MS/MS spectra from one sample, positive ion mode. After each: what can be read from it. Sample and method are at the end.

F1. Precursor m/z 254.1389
55.0212:3 69.0717:3 73.0305:4 77.0405:3 79.0563:2 94.0659:6[C6H8N+ loss of C7H12O4] 106.0667:4 122.0607:73[C7H8NO+ loss of C6H12O3] 134.0593:3 135.0698:3 162.0546:17 180.0660:68[C9H10NO3+ loss of C4H10O] 236.1282:100[C13H18NO3+ loss of H2O] 254.1386:17[C13H20NO4+ (precursor)]
Annotation: Ion C13H20NO4+, likely [M+H]+ of C13H19NO4; structure open. (p = 0.96). It comes off at 6.6 min.

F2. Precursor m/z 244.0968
51.0267:4 77.0406:40 79.0560:56 91.0554:3 96.0456:58[C5H6NO+ loss of C9H8O2] 103.0556:100[C8H7+ loss of C6H7NO3] 105.0696:3 107.0504:27[C7H7O+ loss of C7H7NO2] 121.0640:2 131.0500:28[C9H7O+ loss of C5H7NO2] 149.0576:5 183.0685:2 198.0921:5[C13H12NO+ loss of CH2O2] 244.0976:39[C14H14NO3+ (precursor)]
Annotation: The ion is C14H14NO3+. (p = 0.94). It comes off at 5.9 min.
Ranked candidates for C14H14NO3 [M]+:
  2-(3-hydroxypyridin-1-ium-1-yl)-3-phenylpropanoate, O=C(O)C(Cc1ccccc1)[n+]1cccc(O)c1, p=0.30
  not listed, p=0.70

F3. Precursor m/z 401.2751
55.0603:13 72.0823:91 86.0980:90 116.0723:16 169.1015:14[C13H13+] 171.1498:93[C9H19N2O+] 185.1655:15[C10H21N2O+] 199.1444:84[C10H19N2O2+] 203.1400:100[C9H19N2O3+ loss of C10H18N2O2] 229.1536:16[C11H21N2O3+ loss of C8H16N2O2] 245.0993:29 258.1624:13[C17H22O2+•] 268.1656:23[C13H22N3O3+ loss of C6H15NO2] 383.1130:40
Annotation: Ion C19H37N4O5+, likely [M+H]+ of C19H36N4O5; structure open. (p = 0.94). It comes off at 6.6 min.
Ranked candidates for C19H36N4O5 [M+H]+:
  CCC(C)C(NC(=O)C(NC(=O)C(N)C(C)C)C(C)C)C(=O)NC(C)C(=O)O, p=0.13
  CCC(C)C(NC(=O)C(C)NC(=O)C(NC(=O)C(N)C(C)C)C(C)C)C(=O)O (in silico), p=0.06
  CC(C)CC(NC(=O)C(C)NC(=O)C(NC(=O)C(N)C(C)C)C(C)C)C(=O)O (in silico), p=0.05
  not listed, p=0.76

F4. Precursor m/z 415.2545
55.0566:11 70.0694:16 72.0830:71 74.0593:9[C3H8NO+] 116.0707:41[C5H10NO2+] 128.0545:10 148.0472:9 172.0391:23[C10H6NO2+] 173.1295:49[C8H17N2O2+] 183.1137:100[C9H15N2O2+] 201.1235:23[C9H17N2O3+] 215.1381:44[C10H19N2O3+] 282.1825:74[C14H24N3O3+ loss of C5H11NO3] 415.2564:12[C19H35N4O6+ (precursor)]
Annotation: Ion C19H35N4O6+, likely [M+H]+ of C19H34N4O6; structure open. (p = 0.98). It comes off at 7.4 min.
Ranked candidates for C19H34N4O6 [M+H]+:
  CC(C)C(N)C(=O)NC(C(=O)NC(C(=O)N1CCCC1C(=O)O)C(C)C)C(C)O (in silico), p=0.10
  not listed, p=0.90

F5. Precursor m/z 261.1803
56.0525:13 74.0628:18 86.0982:33 120.0824:20 130.0856:24[C6H12NO2+ loss of C6H13NO2] 143.0699:14[C7H11O3+ loss of C5H14N2O] 144.0791:100 148.0960:29[C6H14NO3+ loss of C6H11NO] 154.0623:13 156.0802:19 168.0794:23[C9H12O3+•] 170.0980:30 188.1042:13 215.1166:20
Annotation: Ion C12H25N2O4+, likely [M+H]+ of C12H24N2O4; structure open. Class: Carboxylic acids and derivatives. (p = 0.98). It comes off at 6.3 min.

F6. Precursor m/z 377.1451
145.0786:9 170.0772:13 172.0868:27[C10H10N3+] 197.0879:5 198.0676:28[C11H8N3O+ loss of C6H13NO5] 200.0752:4 200.0862:3 216.0834:7 218.1233:4 243.0868:100 341.1264:3[C17H17N4O4+ loss of 2 H2O] 359.1157:7 359.1376:12[C17H19N4O5+ loss of H2O] 377.1458:99[C17H21N4O6+ (precursor)]
Annotation: C17H20N4O6, [M+H]+: Riboflavin or an isomer (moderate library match). Cc1cc2nc3c(=O)[nH]c(=O)nc-3n(CC(O)C(O)C(O)CO)c2cc1C. It comes off at 6.4 min.

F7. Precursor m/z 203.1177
117.0567:18[C8H7N+•] 127.0549:22[C10H7+ loss of C2H8N2O] 128.0621:66[C10H8+•] 129.0701:52[C10H9+ loss of C2H6N2O] 130.0652:12 131.0707:15 132.0803:21[C9H10N+ loss of C3H5NO] 143.0740:36[C10H9N+•] 144.0807:34[C10H10N+ loss of C2H5NO] 154.0673:26 155.0654:11 156.0809:100[C11H10N+ loss of CH5NO] 158.0981:24 174.0895:25
Annotation: Ion C12H15N2O+, likely [M+H]+ of C12H14N2O; structure open. (p = 0.97). It comes off at 6.5 min.
Ranked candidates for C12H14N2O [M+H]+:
  2,3,4,9-tetrahydro-1H-pyrido[3,4-b]indol-1-ylmethanol, OCC1NCCc2c1[nH]c1ccccc21, p=0.11
  not listed, p=0.89

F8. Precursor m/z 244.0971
51.0270:5 68.0519:2 77.0405:36 79.0561:58 91.0549:3 93.0706:3 96.0455:59[C5H6NO+ loss of C9H8O2] 103.0551:100[C8H7+ loss of C6H7NO3] 105.0704:3 107.0500:29[C7H7O+ loss of C7H7NO2] 131.0497:27[C9H7O+ loss of C5H7NO2] 149.0599:5[C9H9O2+ loss of C5H5NO] 198.0927:4 244.0965:32[C14H14NO3+ (precursor)]
Annotation: The ion is C14H14NO3+. (p = 0.94). It comes off at 6.0 min.
Ranked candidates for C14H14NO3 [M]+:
  2-(3-hydroxypyridin-1-ium-1-yl)-3-phenylpropanoate, O=C(O)C(Cc1ccccc1)[n+]1cccc(O)c1, p=0.30
  not listed, p=0.70

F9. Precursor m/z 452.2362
72.0826:5 76.0405:2 98.0972:9[C6H12N+] 136.0784:2 144.1019:100[C7H14NO2+] 197.1635:2 243.1698:41[C12H23N2O3+] 271.1621:15 271.1769:2 281.1548:10[C19H21O2+ loss of C3H13N3O5] 374.1830:2 452.2408:4[C22H34N3O7+ (precursor)]
Annotation: Ion C22H34N3O7+, likely [M+H]+ of C22H33N3O7; structure open. (p = 0.97). It comes off at 7.4 min.

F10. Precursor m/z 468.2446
70.0679:16 84.0459:2 130.0482:10 147.0768:20[C5H11N2O3+] 169.0790:8 170.0753:4 197.1263:5[C5H17N4O4+] 198.1189:2 227.1010:9 244.1306:100[C10H18N3O4+]
Annotation: The ion is C21H34N5O7+. (p = 1.00). It comes off at 6.8 min.

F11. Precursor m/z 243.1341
56.0525:13 84.0454:100[C4H6NO+ loss of C7H13NO3] 86.0972:54[C5H12N+ loss of C6H7NO4] 129.0663:3 132.1022:23[C6H14NO2+ loss of C5H5NO2] 141.0660:3 152.1084:3 197.1268:19 243.1317:3[C11H19N2O4+ (precursor)]
Annotation: The ion is C11H19N2O4+. (p = 1.00). It comes off at 7.2 min.

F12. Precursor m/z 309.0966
63.0242:4 70.0670:3 78.0456:4 89.0398:11[C7H5+] 91.0542:5[C7H7+] 103.0539:4 106.0454:2 117.0338:27[C8H5O+ loss of C7H12O6] 120.0849:5 134.0415:3 145.0273:80 149.0606:15[C9H9O2+ loss of C6H8O5] 177.0548:100[C10H9O3+ loss of C5H8O4] 309.0931:4
Annotation: The ion is C15H17O7+. Class: Cinnamic acids and derivatives. Possibly formed in the source. (p = 0.99). It comes off at 5.9 min.

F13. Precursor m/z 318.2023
55.0584:7 60.0470:10 72.0831:33 86.0970:21[C5H12N+] 87.0555:9[C3H7N2O+] 114.0917:13[C6H12NO+] 118.0854:3 128.1048:3 159.1129:100[C7H15N2O2+ loss of C7H13NO3] 173.1292:42[C8H17N2O2+ loss of C6H11NO3] 187.1049:11 201.1214:4 205.1206:3
Annotation: Ion C14H28N3O5+, likely [M+H]+ of C14H27N3O5; structure open. Class: Carboxylic acids and derivatives. (p = 0.96). It comes off at 5.9 min.
Ranked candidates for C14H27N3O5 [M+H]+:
  Ser-Val-Leu, CC(C)CC(NC(=O)C(NC(=O)C(N)CO)C(C)C)C(=O)O, p=0.13
  Ser-Val-Ile, CCC(C)C(NC(=O)C(NC(=O)C(N)CO)C(C)C)C(=O)O, p=0.12
  not listed, p=0.75

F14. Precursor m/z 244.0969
51.0266:9 68.0504:4[C4H6N+ loss of C10H8O3] 77.0395:51[C6H5+ loss of C8H9NO3] 79.0548:69[C6H7+ loss of C8H7NO3] 91.0553:3 93.0692:4[C7H9+ loss of C7H5NO3] 96.0441:68[C5H6NO+ loss of C9H8O2] 102.0456:3 103.0535:100[C8H7+ loss of C6H7NO3] 105.0694:5[C8H9+ loss of C6H5NO3] 107.0479:30 131.0483:26[C9H7O+ loss of C5H7NO2] 149.0588:4 244.0951:32[C14H14NO3+ (precursor)]
Annotation: The ion is C14H14NO3+. (p = 1.00). It comes off at 6.0 min.

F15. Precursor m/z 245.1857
56.0524:3 57.0597:4 69.0722:36 77.0403:2 79.0553:2 80.0514:6 86.0977:100[C5H12N+ loss of C7H13NO3] 96.0452:4 103.0542:4 104.0580:5 108.0456:11[C6H6NO+ loss of C6H19NO2] 122.0978:3 132.1025:4 150.0907:4
Annotation: The ion is C12H25N2O3+. Possibly formed in the source. (p = 1.00). It comes off at 6.1 min.

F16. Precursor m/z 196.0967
67.9378:3 77.0427:8 78.0351:21[C5H4N+ loss of C5H10O3] 80.0505:22[C5H6N+ loss of C5H8O3] 95.0094:3 106.0304:4 112.0439:7 124.0388:100[C6H6NO2+ loss of C4H8O] 132.0888:5 137.0497:4 167.0765:4 168.0621:3 168.0777:4 180.0888:3
Annotation: Ion C10H14NO3+, likely [M+H]+ of C10H13NO3; structure open. Class: Pyridines and derivatives. (p = 0.93). It comes off at 6.4 min.

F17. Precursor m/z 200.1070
50.0183:5 51.0271:15 53.0413:3 77.0398:87[C6H5+ loss of C7H9NO] 79.0552:52[C6H7+ loss of C7H7NO] 96.0436:3 103.0541:51[C8H7+ loss of C5H7NO] 105.0691:100[C8H9+ loss of C5H5NO] 200.1063:18[C13H14NO+ (precursor)]
Annotation: The ion is C13H14NO+. (p = 0.99). It comes off at 6.6 min.

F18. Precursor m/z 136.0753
51.0244:13 53.0409:18 65.0398:17[C5H5+ loss of C3H5NO] 67.0446:10 68.0487:25[C4H6N+ loss of C4H4O] 69.0340:32[C4H5O+ loss of C4H5N] 77.0389:11[C6H5+ loss of C2H5NO] 78.0342:28[C5H4N+ loss of C3H6O] 80.0491:100[C5H6N+ loss of C3H4O] 91.0564:13 93.0551:9 106.0664:15[C7H8N+ loss of CH2O] 118.0623:17 136.0747:76[C8H10NO+ (precursor)]
Annotation: The ion is C8H10NO+. Possibly formed in the source. (p = 1.00). It comes off at 6.1 min.

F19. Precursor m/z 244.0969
51.0262:6 68.0513:3 77.0401:39 79.0555:61[C6H7+ loss of C8H7NO3] 91.0549:3 93.0704:3 96.0453:63[C5H6NO+ loss of C9H8O2] 103.0546:100[C8H7+ loss of C6H7NO3] 105.0704:4 107.0496:30[C7H7O+ loss of C7H7NO2] 131.0498:26[C9H7O+ loss of C5H7NO2] 149.0604:4 198.0903:3 244.0970:31[C14H14NO3+ (precursor)]
Annotation: The ion is C14H14NO3+. (p = 0.94). It comes off at 6.0 min.

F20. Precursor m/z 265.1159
55.0563:18 73.0671:13 77.0387:8[C6H5+ loss of C5H13N2NaO4] 108.0658:10[C3H10NO3+ loss of C8H8NNaO] 133.0769:42[C8H9N2+ loss of C3H9NaO4] 137.0449:63 147.0922:15[C9H11N2+ loss of C2H7NaO4] 151.0603:31 177.1388:38 222.1329:18 222.1540:7 223.1479:7 247.0973:11 265.1179:100[C11H18N2NaO4+ (precursor)]
Annotation: The ion is C11H18N2NaO4+. Class: Carboxylic acids and derivatives. Another ion of the same compound would help confirm this. (p = 0.98). It comes off at 7.2 min.

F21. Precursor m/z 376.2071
72.0436:8[C3H6NO+] 72.0507:7 86.0969:32[C5H12N+] 118.0516:31 136.0702:8 145.0580:7 157.1393:6 226.1242:8[C15H16NO+ loss of CH14N2O6] 231.1363:100[C13H17N3O+•] 244.1001:7 244.1299:11[C10H18N3O4+ loss of C6H12O3] 259.1206:15[C15H17NO3+•] 340.2002:7 358.1212:11
Annotation: Ion C16H30N3O7+, likely [M+H]+ of C16H29N3O7; structure open. (p = 0.92). It comes off at 7.3 min.
Ranked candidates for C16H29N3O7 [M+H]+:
  CCC(C)C(NC(=O)C(N)CC(O)C(=O)O)C(=O)NC(C(=O)O)C(C)C (in silico), p=0.07
  CC(C)CC(NC(=O)C(N)CC(O)C(=O)O)C(=O)NC(C(=O)O)C(C)C (in silico), p=0.04
  not listed, p=0.89

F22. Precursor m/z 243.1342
56.0520:14 84.0453:100[C4H6NO+ loss of C7H13NO3] 86.0974:49[C5H12N+ loss of C6H7NO4] 129.0660:4[C5H9N2O2+ loss of C6H10O2] 132.1019:22[C6H14NO2+ loss of C5H5NO2] 141.0659:3 152.1088:3 197.1288:17[C10H17N2O2+ loss of CH2O2] 243.1331:3[C11H19N2O4+ (precursor)]
Annotation: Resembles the [M+H]+ spectrum of Pyroglutamylvaline (CC(C)C(NC(=O)C1CCC(=O)N1)C(=O)O, m/z 229.1183); the precursor differs by +CH2. So [M+H]+ of C11H18N2O4. Likely change: one more CH2 (methylated form or homolog). The link is tentative. It comes off at 7.2 min.

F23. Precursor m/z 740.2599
97.0276:4 145.0264:10 177.0546:81[C10H9O3+] 195.0625:5 291.0894:2 309.0975:100[C15H17O7+] 405.1171:3 423.1349:6[C13H27O15+] 434.0704:2 441.1379:23[C20H25O11+] 573.1782:3 740.2543:2[C30H46NO20+ (precursor)]
Annotation: Ion C30H46NO20+, likely [M+NH4]+ of C30H42O20; structure open. (p = 0.99). It comes off at 6.6 min.
Ranked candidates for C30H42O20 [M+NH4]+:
  COc1cc(C=CC(=O)OCC2OC(OC3C(OC4OCC(O)C(O)C4O)COC(OC(CO)C(O)C(O)C=O)C3O)C(O)C2O)ccc1O, p=0.14
  COc1cc(C=CC(=O)OCC2OC(OC3C(O)COC(OC4COC(O)C(O)C4O)C3O)C(OC3OCC(O)C(O)C3O)C2O)ccc1O, p=0.13
  COc1cc(C=CC(=O)OCC2OC(OC3C(O)COC(OC4COC(OC5COC(O)C(O)C5O)C(O)C4O)C3O)C(O)C2O)ccc1O, p=0.07
  COc1cc(C=CC(=O)OCC2OC(OC3C(OC4OCC(OC5OCC(O)C(O)C5O)C(O)C4O)COC(O)C3O)C(O)C2O)ccc1O, p=0.03
  not listed, p=0.63

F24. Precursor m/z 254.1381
69.0709:2 73.0299:3 73.0664:2 77.0408:4 79.0556:2 93.0564:3 94.0664:6[C6H8N+ loss of C7H12O4] 106.0651:4[C7H8N+ loss of C6H12O4] 122.0601:77[C7H8NO+ loss of C6H12O3] 134.0616:4 162.0553:17 180.0655:69[C9H10NO3+ loss of C4H10O] 236.1291:100[C13H18NO3+ loss of H2O] 254.1357:23
Annotation: Ion C13H20NO4+, likely [M+H]+ of C13H19NO4; structure open. (p = 0.96). It comes off at 7.1 min.

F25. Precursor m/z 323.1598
55.0585:13 72.0844:65 91.0551:19[C7H7+] 114.0920:40[C6H12NO+] 119.0521:21 120.0755:17 123.0410:34[C2H7N2O4+] 136.0749:100[C8H10NO+ loss of C8H13NO4] 147.0399:32[C4H7N2O4+ loss of C12H16O] 165.0585:62[C12H7N+•] 182.0813:48[C9H12NO3+ loss of C7H11NO2] 194.0369:20 277.1218:24 287.0959:13
Annotation: Ion C16H23N2O5+, likely [M+H]+ of C16H22N2O5; structure open. (p = 0.94). It comes off at 6.9 min.
Ranked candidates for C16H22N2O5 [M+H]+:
  CC(=O)NC(C(=O)NC(Cc1ccc(O)cc1)C(=O)O)C(C)C (in silico), p=0.12
  not listed, p=0.88

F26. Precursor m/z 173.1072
77.0398:10[C6H5+ loss of C5H8N2] 91.0537:4 103.0537:4[C8H7+ loss of C3H6N2] 115.0536:12[C9H7+ loss of C2H6N2] 117.0620:8 127.0533:7 128.0491:10[C9H6N+ loss of C2H7N] 129.0588:3 142.0660:5[C10H8N+ loss of CH5N] 143.0726:29[C10H9N+•] 144.0802:100[C10H10N+ loss of CH3N]
Annotation: The ion is C11H13N2+. (p = 1.00). It comes off at 7.2 min.

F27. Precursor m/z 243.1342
56.0527:15 84.0457:100[C4H6NO+ loss of C7H13NO3] 86.0977:48[C5H12N+ loss of C6H7NO4] 129.0666:3 132.1029:20[C6H14NO2+ loss of C5H5NO2] 141.0663:3 152.1086:2 197.1285:19[C10H17N2O2+ loss of CH2O2] 243.1342:4[C11H19N2O4+ (precursor)]
Annotation: The ion is C11H19N2O4+. (p = 1.00). It comes off at 7.2 min.

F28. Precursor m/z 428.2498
70.0675:5 72.0821:26 116.0695:9 127.0887:6 154.0864:7[C8H12NO2+] 169.0970:19[C8H13N2O2+] 186.1219:17 197.0911:21 214.1180:100[C9H16N3O3+] 215.1393:15[C10H19N2O3+] 253.1528:7 268.1632:7[C8H22N5O5+ loss of C11H12O] 313.1841:34 411.2192:5
Annotation: Ion C19H34N5O6+, likely [M+H]+ of C19H33N5O6; structure open. (p = 0.99). It comes off at 6.0 min.
Ranked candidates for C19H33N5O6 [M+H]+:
  CC(C)C(N)C(=O)NC(CC(N)=O)C(=O)NC(C(=O)N1CCCC1C(=O)O)C(C)C (in silico), p=0.10
  CC(C)C(NC(=O)C(N)CC(N)=O)C(=O)NC(C(=O)N1CCCC1C(=O)O)C(C)C (in silico), p=0.06
  not listed, p=0.84

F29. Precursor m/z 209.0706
70.0655:4 77.0403:7 79.0537:5 126.0454:8 127.0543:38[C10H7+ loss of C3H2N2O] 128.0505:15[C9H6N+ loss of C4H3NO] 130.0656:9 152.0523:7 153.0561:21 154.0649:100[C11H8N+ loss of C2HNO] 179.0593:17 180.0690:10 181.0756:99[C12H9N2+ loss of CO] 199.0872:4
Annotation: The ion is C13H9N2O+. (p = 0.99). It comes off at 7.1 min.

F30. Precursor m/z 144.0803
50.0194:6 51.0264:17 77.0395:48[C6H5+ loss of C4H5N] 89.0401:12 91.0555:17[C7H7+ loss of C3H3N] 103.0544:13[C8H7+ loss of C2H3N] 115.0536:29[C9H7+ loss of CH3N] 116.0586:8 117.0565:12[C8H7N+•] 127.0537:14[C10H7+ loss of NH3] 128.0502:23[C9H6N+ loss of CH4] 141.0601:8 142.0656:17 144.0806:100[C10H10N+ (precursor)]
Annotation: The ion is C10H10N+. (p = 1.00). It comes off at 7.2 min.

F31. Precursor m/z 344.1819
74.0619:38 84.0453:39[C4H6NO+] 86.0981:85 112.0771:23[C6H10NO+] 132.1027:67[C6H14NO2+] 139.0878:20[C7H11N2O+] 140.0710:100[C7H10NO2+] 150.0534:13 167.0801:30 168.0636:12 185.0912:34[C8H13N2O3+ loss of C7H13NO3] 213.0829:16 233.1531:19[C13H19N3O+•] 280.1692:16
Annotation: The ion is C15H26N3O6+. (p = 1.00). It comes off at 7.0 min.

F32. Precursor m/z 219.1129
72.0463:5 77.0407:17 85.0418:4 91.0558:22 93.0709:5[C7H9+ loss of C5H6N2O2] 103.0553:35[C8H7+ loss of C4H8N2O2] 113.0355:13[C4H5N2O2+ loss of C8H10] 120.0812:100[C8H10N+ loss of C4H5NO2] 128.0608:14 129.0700:5[C10H9+ loss of C2H6N2O2] 146.0959:22[C10H12N+ loss of C2H3NO2] 174.0866:7 191.1165:4 219.1141:5[C12H15N2O2+ (precursor)]
Annotation: Ion C12H15N2O2+, likely [M+H]+ of C12H14N2O2; structure open. Class: Carboxylic acids and derivatives. (p = 0.96). It comes off at 6.7 min.
Ranked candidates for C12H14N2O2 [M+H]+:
  Cyclo(L-Phe-Ala), CC1NC(=O)C(Cc2ccccc2)NC1=O, p=0.45
  not listed, p=0.55

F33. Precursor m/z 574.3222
70.0660:13[C4H8N+] 72.0822:6 116.0710:4 136.0747:15[C6H8N4+•] 152.1092:3 213.1238:100[C10H17N2O3+] 215.1448:11[C15H19O+] 235.1471:27[C18H19+] 263.1351:16[C9H19N4O5+] 263.1502:4 312.1993:3 332.2197:9[C15H30N3O5+] 556.1854:14 574.3144:8
Annotation: Ion C29H44N5O7+, likely [M+H]+ of C29H43N5O7; structure open. (p = 0.95). It comes off at 7.4 min.

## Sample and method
Source given for the study: vinegar
MS platform: Agilent 5977B,  TripleTOF5600
Run details: material: commercial vinegar
Project: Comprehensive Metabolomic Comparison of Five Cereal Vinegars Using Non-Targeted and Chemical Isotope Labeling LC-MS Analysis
Keywords: GC-MS, LC-MS
Accession: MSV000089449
